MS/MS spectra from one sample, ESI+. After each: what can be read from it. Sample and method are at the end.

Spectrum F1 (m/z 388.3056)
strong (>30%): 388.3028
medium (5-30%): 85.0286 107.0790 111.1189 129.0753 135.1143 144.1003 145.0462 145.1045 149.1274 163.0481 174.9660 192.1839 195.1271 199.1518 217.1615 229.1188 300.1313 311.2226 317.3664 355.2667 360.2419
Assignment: Lipid: CAR 14:0;O (C21H41NO5, [M+H]+). tR 7.4 min.
Peaks:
- 85.0286 C4H5O2+
- 388.3028 C21H42NO5+ (precursor)

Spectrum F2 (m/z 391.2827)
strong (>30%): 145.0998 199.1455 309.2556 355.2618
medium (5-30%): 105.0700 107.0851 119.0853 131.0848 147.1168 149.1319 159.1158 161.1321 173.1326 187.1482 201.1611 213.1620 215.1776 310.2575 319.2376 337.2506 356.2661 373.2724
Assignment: Level 2: 12-Ketolithocholic acid | C24H38O4 | [M+H]+ | CC(CCC(=O)O)C1CCC2C3CCC4CC(O)CCC4(C)C3CC(=O)C12C. Class: Lipids and lipid-like molecules / Steroids and steroid derivatives. tR 7.4 min.
Peaks:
- 105.0700 C8H9+
- 107.0851 C8H11+
- 119.0853 C9H11+
- 131.0848 C10H11+
- 145.0998 C11H13+
- 147.1168 C11H15+
- 149.1319 C11H17+
- 159.1158 C12H15+
- 161.1321 C12H17+
- 173.1326 C13H17+
- 187.1482 C14H19+
- 213.1620 C16H21+
- 215.1776 C16H23+
- 309.2556 C23H33+ (loss of CH6O4)
- 337.2506 C24H33O+ (loss of 3 H2O)
- 355.2618 C24H35O2+ (loss of 2 H2O)
- 373.2724 C24H37O3+ (loss of H2O)

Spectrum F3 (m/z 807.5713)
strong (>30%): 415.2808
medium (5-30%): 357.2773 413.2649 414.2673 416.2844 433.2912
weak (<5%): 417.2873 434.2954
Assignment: Composition C48H80NaO8+; not identified further. Likely class: Steroids and steroid derivatives. tR 7.9 min.

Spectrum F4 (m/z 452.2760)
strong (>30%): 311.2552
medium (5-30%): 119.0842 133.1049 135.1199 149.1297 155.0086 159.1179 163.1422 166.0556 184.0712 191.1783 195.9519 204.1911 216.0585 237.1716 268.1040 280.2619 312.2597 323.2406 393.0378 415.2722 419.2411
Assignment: Composition C21H43NO7P+; not identified further. Likely class: Glycerophospholipids. tR 8.1 min.
Peaks:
- 119.0842 C9H11+
- 191.1783 C14H23+
- 280.2619 C18H34NO+
- 311.2552 C19H35O3+

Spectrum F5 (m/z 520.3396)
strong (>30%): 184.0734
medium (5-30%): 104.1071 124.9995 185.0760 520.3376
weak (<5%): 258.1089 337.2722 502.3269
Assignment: Lipid: LPC 18:2 (C26H50NO7P, [M+H]+). The chain is known only by its carbons and double bonds. tR 8.4 min.
Peaks:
- 104.1071 C5H14NO+
- 124.9995 C2H6O4P+
- 184.0734 C5H15NO4P+
- 502.3269 C26H49NO6P+ (loss of H2O)
- 520.3376 C26H51NO7P+ (precursor)

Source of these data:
Sample origin: Mus musculus
Acquired on: maXis
Preparation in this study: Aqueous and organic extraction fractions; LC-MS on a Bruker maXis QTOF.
Extract: aqueous
Project: Mouse dataset
Repository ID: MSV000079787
